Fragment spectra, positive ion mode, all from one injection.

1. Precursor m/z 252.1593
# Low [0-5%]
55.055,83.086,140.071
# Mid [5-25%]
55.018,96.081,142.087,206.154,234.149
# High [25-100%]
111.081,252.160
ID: C14H22NO3+; most likely C14H21NO3 as [M+H]+. No structure assigned. (p = 0.81). RT = 4.2 min.
Assigned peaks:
  252.160 C14H22NO3+ (precursor)
  234.149 C14H20NO2+
  206.154 C13H20NO+
  142.087 C7H12NO2+
  140.071 C7H10NO2+
  111.081 C7H11O+
  96.081 C6H10N+
  83.086 C6H11+
  55.055 C4H7+
  55.018 C3H3O+

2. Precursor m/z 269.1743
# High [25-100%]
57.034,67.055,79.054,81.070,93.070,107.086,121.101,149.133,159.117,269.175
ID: The ion is C15H25O4+. (p = 1.00). RT = 5.1 min.
Assigned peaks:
  269.175 C15H25O4+ (precursor)
  159.117 C12H15+
  149.133 C11H17+
  121.101 C9H13+
  107.086 C8H11+
  93.070 C7H9+
  81.070 C6H9+
  79.054 C6H7+
  67.055 C5H7+
  57.034 C3H5O+

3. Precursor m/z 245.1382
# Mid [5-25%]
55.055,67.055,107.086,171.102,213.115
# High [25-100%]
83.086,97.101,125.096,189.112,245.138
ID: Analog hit: Diethyl 2-methyl-3-oxosuccinate | CCOC(=O)C(=O)C(C)C(=O)OCC | [M+H]+ | delta +42.0470 | +C3H6. So [M+H]+ of C12H20O5. The scaffold is a hypothesis. RT = 5.1 min.
Assigned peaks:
  245.138 C12H21O5+ (precursor)
  189.112 C9H17O4+
  171.102 C9H15O3+
  125.096 C8H13O+
  107.086 C8H11+
  97.101 C7H13+
  83.086 C6H11+
  67.055 C5H7+
  55.055 C4H7+

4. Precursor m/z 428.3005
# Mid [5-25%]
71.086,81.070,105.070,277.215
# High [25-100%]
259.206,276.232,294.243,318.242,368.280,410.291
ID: The ion is C23H42NO6+. (p = 0.99). RT = 4.9 min.
Assigned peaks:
  410.291 C23H40NO5+
  368.280 C21H38NO4+
  318.242 C20H32NO2+
  294.243 C18H32NO2+
  276.232 C18H30NO+
  105.070 C8H9+
  81.070 C6H9+
  71.086 C5H11+

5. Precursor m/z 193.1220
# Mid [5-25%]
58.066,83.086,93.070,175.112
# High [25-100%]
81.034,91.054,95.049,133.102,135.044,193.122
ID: The ion is C12H17O2+. May be an in-source fragment. (p = 0.99). RT = 4.4 min.
Assigned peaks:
  193.122 C12H17O2+ (precursor)
  175.112 C12H15O+
  135.044 C8H7O2+
  133.102 C10H13+
  95.049 C6H7O+
  93.070 C7H9+
  91.054 C7H7+
  83.086 C6H11+
  81.034 C5H5O+

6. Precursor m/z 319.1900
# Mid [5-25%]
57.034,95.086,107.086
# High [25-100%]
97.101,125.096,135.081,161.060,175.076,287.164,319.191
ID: Best ion formula, uncertain: C19H27O4+. (p = 0.53). RT = 5.1 min.
Assigned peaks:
  319.191 C19H27O4+ (precursor)
  287.164 C18H23O3+
  175.076 C11H11O2+
  161.060 C10H9O2+
  135.081 C9H11O+
  125.096 C8H13O+
  107.086 C8H11+
  97.101 C7H13+
  95.086 C7H11+
  57.034 C3H5O+

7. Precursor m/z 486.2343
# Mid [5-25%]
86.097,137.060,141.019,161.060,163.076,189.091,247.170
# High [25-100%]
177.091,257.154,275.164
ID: C23H36NO10+; most likely C23H32O10 as [M+NH4]+. No structure assigned. (p = 0.97). RT = 4.1 min.
Assigned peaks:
  275.164 C17H23O3+
  257.154 C17H21O2+
  247.170 C16H23O2+
  189.091 C12H13O2+
  177.091 C11H13O2+
  163.076 C10H11O2+
  161.060 C10H9O2+
  141.019 C6H5O4+
  137.060 C8H9O2+

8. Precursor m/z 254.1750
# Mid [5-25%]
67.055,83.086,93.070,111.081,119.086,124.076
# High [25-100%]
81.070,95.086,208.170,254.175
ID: The ion is C14H24NO3+. (p = 0.99). RT = 5.2 min.
Assigned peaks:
  254.175 C14H24NO3+ (precursor)
  208.170 C13H22NO+
  124.076 C7H10NO+
  119.086 C9H11+
  111.081 C7H11O+
  95.086 C7H11+
  93.070 C7H9+
  83.086 C6H11+
  81.070 C6H9+
  67.055 C5H7+

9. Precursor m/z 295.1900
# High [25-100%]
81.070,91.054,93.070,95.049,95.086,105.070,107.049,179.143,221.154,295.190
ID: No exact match. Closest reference: Deoxyartemisinin, CC1CCC2C(C)C(=O)OC3OC4(C)CCC1C32O4 ([M+H]+ 267.1591), shifted by +28.0313 (+C2H4). Ion C17H27O4+, neutral C17H26O4. Treat the relationship as a lead only. RT = 4.5 min.
Assigned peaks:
  295.190 C17H27O4+ (precursor)
  179.143 C12H19O+
  107.049 C7H7O+
  105.070 C8H9+
  95.086 C7H11+
  95.049 C6H7O+
  93.070 C7H9+
  91.054 C7H7+
  81.070 C6H9+

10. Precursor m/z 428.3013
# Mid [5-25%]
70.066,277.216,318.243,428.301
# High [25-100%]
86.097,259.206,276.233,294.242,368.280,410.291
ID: The ion is C23H42NO6+. (p = 0.99). RT = 3.9 min.
Assigned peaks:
  428.301 C23H42NO6+ (precursor)
  410.291 C23H40NO5+
  368.280 C21H38NO4+
  318.243 C20H32NO2+
  294.242 C18H32NO2+
  277.216 C18H29O2+
  276.233 C18H30NO+
  86.097 C5H12N+
  70.066 C4H8N+

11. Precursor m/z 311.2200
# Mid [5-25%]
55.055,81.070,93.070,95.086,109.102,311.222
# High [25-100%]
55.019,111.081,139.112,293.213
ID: The ion is C18H31O4+. (p = 0.99). RT = 4.7 min.
Assigned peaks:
  311.222 C18H31O4+ (precursor)
  139.112 C9H15O+
  111.081 C7H11O+
  109.102 C8H13+
  95.086 C7H11+
  93.070 C7H9+
  81.070 C6H9+
  55.055 C4H7+
  55.019 C3H3O+

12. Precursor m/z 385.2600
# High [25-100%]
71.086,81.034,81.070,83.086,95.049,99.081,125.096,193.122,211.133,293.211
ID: The ion is C21H37O6+. (p = 0.98). RT = 4.3 min.
Assigned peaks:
  293.211 C18H29O3+
  211.133 C12H19O3+
  193.122 C12H17O2+
  125.096 C8H13O+
  99.081 C6H11O+
  95.049 C6H7O+
  83.086 C6H11+
  81.070 C6H9+
  81.034 C5H5O+
  71.086 C5H11+

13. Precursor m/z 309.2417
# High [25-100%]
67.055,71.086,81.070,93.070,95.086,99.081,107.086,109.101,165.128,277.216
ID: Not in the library, but it fragments like FA 18:3;O offset by +14.0157 = +CH2. Likely C19H32O3, observed as [M+H]+. Most simply one more CH2 (methylated form or homolog), position undetermined. Treat the relationship as a lead only. RT = 5.1 min.
Assigned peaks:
  277.216 C18H29O2+
  165.128 C11H17O+
  109.101 C8H13+
  107.086 C8H11+
  99.081 C6H11O+
  95.086 C7H11+
  93.070 C7H9+
  81.070 C6H9+
  71.086 C5H11+
  67.055 C5H7+

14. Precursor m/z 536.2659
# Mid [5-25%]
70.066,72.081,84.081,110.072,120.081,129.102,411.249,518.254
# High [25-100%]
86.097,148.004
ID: C26H43NNaO7S+; most likely C26H43NO7S as [M+Na]+. No structure assigned. Likely class: Steroids and steroid derivatives. (p = 0.95). RT = 3.9 min.
Assigned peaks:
  518.254 C26H41NNaO6S+
  120.081 C8H10N+
  86.097 C5H12N+
  84.081 C5H10N+
  72.081 C4H10N+
  70.066 C4H8N+
Ranked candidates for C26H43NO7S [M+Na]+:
  7-oxo-taurodeoxycholate, CC(CCC(=O)NCCS(=O)(=O)O)C1CCC2C3C(=O)CC4CC(O)CCC4(C)C3CC(O)C12C: 0.10
  other: 0.90

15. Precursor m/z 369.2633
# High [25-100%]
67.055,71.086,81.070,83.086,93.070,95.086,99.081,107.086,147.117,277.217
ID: Best ion formula, uncertain: C21H37O5+. (p = 0.80). RT = 4.1 min.
Assigned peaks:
  277.217 C18H29O2+
  147.117 C11H15+
  107.086 C8H11+
  99.081 C6H11O+
  95.086 C7H11+
  93.070 C7H9+
  83.086 C6H11+
  81.070 C6H9+
  71.086 C5H11+
  67.055 C5H7+

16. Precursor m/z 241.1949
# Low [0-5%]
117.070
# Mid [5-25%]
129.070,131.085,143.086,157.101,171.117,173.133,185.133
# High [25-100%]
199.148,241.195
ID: The ion is C18H25+. (p = 0.99). RT = 5.2 min.
Assigned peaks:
  241.195 C18H25+ (precursor)
  199.148 C15H19+
  185.133 C14H17+
  173.133 C13H17+
  171.117 C13H15+
  157.101 C12H13+
  143.086 C11H11+
  131.085 C10H11+
  129.070 C10H9+
  117.070 C9H9+

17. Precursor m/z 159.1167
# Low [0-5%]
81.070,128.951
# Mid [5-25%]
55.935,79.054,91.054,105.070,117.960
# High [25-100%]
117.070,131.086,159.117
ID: The ion is C12H15+. (p = 1.00). RT = 5.3 min.
Assigned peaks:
  159.117 C12H15+ (precursor)
  131.086 C10H11+
  117.070 C9H9+
  105.070 C8H9+
  91.054 C7H7+
  81.070 C6H9+
  79.054 C6H7+

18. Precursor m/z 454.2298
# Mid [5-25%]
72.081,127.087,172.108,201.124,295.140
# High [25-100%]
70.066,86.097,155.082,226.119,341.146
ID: C20H32N5O7+; most likely C20H31N5O7 as [M+H]+. No structure assigned. Likely class: Carboxylic acids and derivatives. (p = 0.93). RT = 3.3 min.
Assigned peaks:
  341.146 C14H21N4O6+
  295.140 C13H19N4O4+
  226.119 C10H16N3O3+
  201.124 C9H17N2O3+
  172.108 C7H14N3O2+
  155.082 C7H11N2O2+
  127.087 C6H11N2O+
  86.097 C5H12N+
  72.081 C4H10N+
  70.066 C4H8N+

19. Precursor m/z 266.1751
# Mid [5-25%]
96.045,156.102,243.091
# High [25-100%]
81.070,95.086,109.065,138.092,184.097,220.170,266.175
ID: The ion is C15H24NO3+. (p = 0.99). RT = 5.2 min.
Assigned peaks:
  266.175 C15H24NO3+ (precursor)
  220.170 C14H22NO+
  184.097 C9H14NO3+
  156.102 C8H14NO2+
  138.092 C8H12NO+
  109.065 C7H9O+
  96.045 C5H6NO+
  95.086 C7H11+
  81.070 C6H9+

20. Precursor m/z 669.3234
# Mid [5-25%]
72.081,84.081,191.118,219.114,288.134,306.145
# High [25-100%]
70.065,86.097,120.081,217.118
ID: C33H45N6O9+; most likely C33H44N6O9 as [M+H]+. No structure assigned. Likely class: Carboxylic acids and derivatives. (p = 0.98). RT = 3.0 min.
Assigned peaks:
  306.145 C15H20N3O4+
  288.134 C15H18N3O3+
  219.114 C12H15N2O2+
  217.118 C9H17N2O4+
  191.118 C11H15N2O+
  120.081 C8H10N+
  86.097 C5H12N+
  84.081 C5H10N+
  72.081 C4H10N+
  70.065 C4H8N+
Ranked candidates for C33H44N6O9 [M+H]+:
  CC(NC(=O)C(N)Cc1ccccc1)C(=O)NC(CO)C(=O)NC(Cc1ccccc1)C(=O)N1CCCC1C(=O)NC(C(=O)O)C(C)O (in silico): 0.17
  other: 0.83

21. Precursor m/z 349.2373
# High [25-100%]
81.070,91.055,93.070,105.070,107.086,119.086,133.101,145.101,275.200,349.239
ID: The ion is C21H33O4+. (p = 0.99). RT = 4.8 min.
Assigned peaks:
  349.239 C21H33O4+ (precursor)
  275.200 C18H27O2+
  145.101 C11H13+
  133.101 C10H13+
  119.086 C9H11+
  107.086 C8H11+
  105.070 C8H9+
  93.070 C7H9+
  91.055 C7H7+
  81.070 C6H9+

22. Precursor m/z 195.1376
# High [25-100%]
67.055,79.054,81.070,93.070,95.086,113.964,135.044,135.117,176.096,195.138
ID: The ion is C12H19O2+. (p = 1.00). RT = 5.1 min.
Assigned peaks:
  195.138 C12H19O2+ (precursor)
  135.117 C10H15+
  95.086 C7H11+
  93.070 C7H9+
  81.070 C6H9+
  79.054 C6H7+
  67.055 C5H7+

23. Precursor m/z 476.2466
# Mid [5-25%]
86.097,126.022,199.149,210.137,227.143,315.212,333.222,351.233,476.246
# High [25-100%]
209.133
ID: The ion is C26H38NO5S+. Likely class: Steroids and steroid derivatives. (p = 0.95). RT = 3.7 min.
Assigned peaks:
  476.246 C26H38NO5S+ (precursor)
  351.233 C24H31O2+
  333.222 C24H29O+
  315.212 C24H27+
  227.143 C16H19O+
  209.133 C16H17+
  199.149 C15H19+
  126.022 C2H8NO3S+
  86.097 C5H12N+

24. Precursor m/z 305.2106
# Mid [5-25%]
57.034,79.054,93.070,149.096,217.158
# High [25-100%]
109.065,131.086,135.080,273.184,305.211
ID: The ion is C19H29O3+. (p = 0.95). RT = 5.3 min.
Assigned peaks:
  305.211 C19H29O3+ (precursor)
  273.184 C18H25O2+
  217.158 C15H21O+
  149.096 C10H13O+
  135.080 C9H11O+
  131.086 C10H11+
  109.065 C7H9O+
  93.070 C7H9+
  79.054 C6H7+
  57.034 C3H5O+

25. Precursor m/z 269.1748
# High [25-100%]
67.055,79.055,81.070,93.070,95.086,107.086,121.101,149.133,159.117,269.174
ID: The ion is C15H25O4+. (p = 1.00). RT = 4.1 min.
Assigned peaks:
  269.174 C15H25O4+ (precursor)
  159.117 C12H15+
  149.133 C11H17+
  121.101 C9H13+
  107.086 C8H11+
  95.086 C7H11+
  93.070 C7H9+
  81.070 C6H9+
  79.055 C6H7+
  67.055 C5H7+

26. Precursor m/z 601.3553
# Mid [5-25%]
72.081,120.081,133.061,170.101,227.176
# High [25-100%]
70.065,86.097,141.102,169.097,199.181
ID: Best formula C27H48N6O9 as [M+H]+; not identified further. RT = 2.9 min.
Assigned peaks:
  227.176 C12H23N2O2+
  199.181 C11H23N2O+
  169.097 C8H13N2O2+
  141.102 C7H13N2O+
  133.061 C4H9N2O3+
  120.081 C8H10N+
  86.097 C5H12N+
  72.081 C4H10N+
  70.065 C4H8N+

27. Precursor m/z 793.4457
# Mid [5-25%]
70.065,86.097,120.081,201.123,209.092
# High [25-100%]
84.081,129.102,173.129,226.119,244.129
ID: C37H61N8O11+; most likely C37H60N8O11 as [M+H]+. No structure assigned. (p = 0.97). RT = 3.0 min.
Assigned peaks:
  244.129 C10H18N3O4+
  226.119 C10H16N3O3+
  209.092 C10H13N2O3+
  201.123 C9H17N2O3+
  173.129 C8H17N2O2+
  129.102 C6H13N2O+
  120.081 C8H10N+
  86.097 C5H12N+
  84.081 C5H10N+
  70.065 C4H8N+

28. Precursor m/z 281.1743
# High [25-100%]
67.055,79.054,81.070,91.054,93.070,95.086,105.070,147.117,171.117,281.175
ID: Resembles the [M+H]+ spectrum of 1,5,9-trihydroxy-5,7,7-trimethyl-4,5a,6,8,8a,9-hexahydro-1H-azuleno[5,6-c]furan-3-one (CC1(C)CC2C(O)C3=C(CC(C)(O)C2C1)C(=O)OC3O, m/z 283.1540); the precursor differs by +CH2 -O. Formula C16H24O4, [M+H]+. The formula is firmer than the structure. RT = 4.4 min.
Assigned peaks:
  281.175 C16H25O4+ (precursor)
  147.117 C11H15+
  105.070 C8H9+
  95.086 C7H11+
  93.070 C7H9+
  91.054 C7H7+
  81.070 C6H9+
  79.054 C6H7+
  67.055 C5H7+

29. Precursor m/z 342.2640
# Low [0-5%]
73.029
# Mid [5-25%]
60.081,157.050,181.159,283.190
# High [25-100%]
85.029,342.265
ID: Level 3: CAR 12:1 | C19H35NO4 | [M+H]+. The chain is known only by its carbons and double bonds. RT = 4.9 min.
Assigned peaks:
  342.265 C19H36NO4+ (precursor)
  283.190 C16H27O4+
  181.159 C12H21O+
  157.050 C7H9O4+
  85.029 C4H5O2+
  73.029 C3H5O2+
  60.081 C3H10N+

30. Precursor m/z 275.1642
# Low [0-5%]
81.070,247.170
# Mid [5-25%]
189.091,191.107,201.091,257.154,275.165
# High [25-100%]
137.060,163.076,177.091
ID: The ion is C17H23O3+. (p = 1.00). RT = 4.1 min.
Assigned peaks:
  275.165 C17H23O3+ (precursor)
  257.154 C17H21O2+
  247.170 C16H23O2+
  201.091 C13H13O2+
  191.107 C12H15O2+
  189.091 C12H13O2+
  177.091 C11H13O2+
  163.076 C10H11O2+
  137.060 C8H9O2+
  81.070 C6H9+

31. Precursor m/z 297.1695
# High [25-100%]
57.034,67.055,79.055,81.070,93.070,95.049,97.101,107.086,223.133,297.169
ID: The ion is C16H25O5+. (p = 0.94). RT = 3.9 min.
Assigned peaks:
  297.169 C16H25O5+ (precursor)
  223.133 C13H19O3+
  107.086 C8H11+
  97.101 C7H13+
  95.049 C6H7O+
  93.070 C7H9+
  81.070 C6H9+
  79.055 C6H7+
  67.055 C5H7+
  57.034 C3H5O+

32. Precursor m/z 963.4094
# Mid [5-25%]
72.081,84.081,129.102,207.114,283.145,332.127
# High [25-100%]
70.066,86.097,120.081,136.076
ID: C46H59N8O15+; most likely C46H58N8O15 as [M+H]+. No structure assigned. Likely class: Polypeptides. (p = 0.96). RT = 3.6 min.
Assigned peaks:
  332.127 C17H14N7O+
  283.145 C17H19N2O2+
  207.114 C11H15N2O2+
  136.076 C8H10NO+
  129.102 C6H13N2O+
  120.081 C8H10N+
  86.097 C5H12N+
  84.081 C5H10N+
  72.081 C4H10N+
  70.066 C4H8N+

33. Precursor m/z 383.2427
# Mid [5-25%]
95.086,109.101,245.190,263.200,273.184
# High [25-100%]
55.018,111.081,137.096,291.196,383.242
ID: The ion is C21H35O6+. (p = 0.95). RT = 4.8 min.
Assigned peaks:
  383.242 C21H35O6+ (precursor)
  291.196 C18H27O3+
  263.200 C17H27O2+
  245.190 C17H25O+
  137.096 C9H13O+
  111.081 C7H11O+
  109.101 C8H13+
  95.086 C7H11+
  55.018 C3H3O+

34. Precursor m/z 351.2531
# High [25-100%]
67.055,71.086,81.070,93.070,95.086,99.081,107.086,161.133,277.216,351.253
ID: The ion is C21H35O4+. (p = 1.00). RT = 5.3 min.
Assigned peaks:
  351.253 C21H35O4+ (precursor)
  277.216 C18H29O2+
  161.133 C12H17+
  107.086 C8H11+
  99.081 C6H11O+
  95.086 C7H11+
  93.070 C7H9+
  81.070 C6H9+
  71.086 C5H11+
  67.055 C5H7+

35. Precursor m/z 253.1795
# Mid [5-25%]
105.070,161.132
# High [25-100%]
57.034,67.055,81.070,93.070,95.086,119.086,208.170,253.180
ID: The ion is C15H25O3+. (p = 1.00). RT = 5.2 min.
Assigned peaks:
  253.180 C15H25O3+ (precursor)
  161.132 C12H17+
  119.086 C9H11+
  105.070 C8H9+
  95.086 C7H11+
  93.070 C7H9+
  81.070 C6H9+
  67.055 C5H7+
  57.034 C3H5O+

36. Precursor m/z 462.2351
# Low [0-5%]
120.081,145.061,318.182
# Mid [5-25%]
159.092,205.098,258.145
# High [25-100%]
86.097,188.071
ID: C22H32N5O6+; most likely C22H31N5O6 as [M+H]+. No structure assigned. Likely class: Polypeptides. (p = 0.99). RT = 3.1 min.
Assigned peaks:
  318.182 C17H24N3O3+
  258.145 C11H20N3O4+
  205.098 C11H13N2O2+
  188.071 C11H10NO2+
  159.092 C10H11N2+
  145.061 C5H9N2O3+
  120.081 C8H10N+
  86.097 C5H12N+

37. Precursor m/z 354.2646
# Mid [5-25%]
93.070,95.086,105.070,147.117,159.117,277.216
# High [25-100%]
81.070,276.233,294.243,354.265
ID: The ion is C20H36NO4+. (p = 1.00). RT = 4.1 min.
Assigned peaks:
  354.265 C20H36NO4+ (precursor)
  294.243 C18H32NO2+
  277.216 C18H29O2+
  276.233 C18H30NO+
  159.117 C12H15+
  147.117 C11H15+
  105.070 C8H9+
  95.086 C7H11+
  93.070 C7H9+
  81.070 C6H9+

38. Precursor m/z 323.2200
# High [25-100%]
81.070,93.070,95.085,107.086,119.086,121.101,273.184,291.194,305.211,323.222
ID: The ion is C19H31O4+. (p = 1.00). RT = 4.6 min.
Assigned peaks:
  323.222 C19H31O4+ (precursor)
  305.211 C19H29O3+
  121.101 C9H13+
  119.086 C9H11+
  107.086 C8H11+
  95.085 C7H11+
  93.070 C7H9+
  81.070 C6H9+

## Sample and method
Organism or sample type: Mus musculus
Mass spectrometer: Q Exactive
Preparation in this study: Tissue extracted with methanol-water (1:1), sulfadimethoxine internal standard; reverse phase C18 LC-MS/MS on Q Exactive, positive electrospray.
Material: ileum
Method: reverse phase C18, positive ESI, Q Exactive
Extract: methanol-water (1:1)
Project: ABX 3D Mouse Plates 1-16
Repository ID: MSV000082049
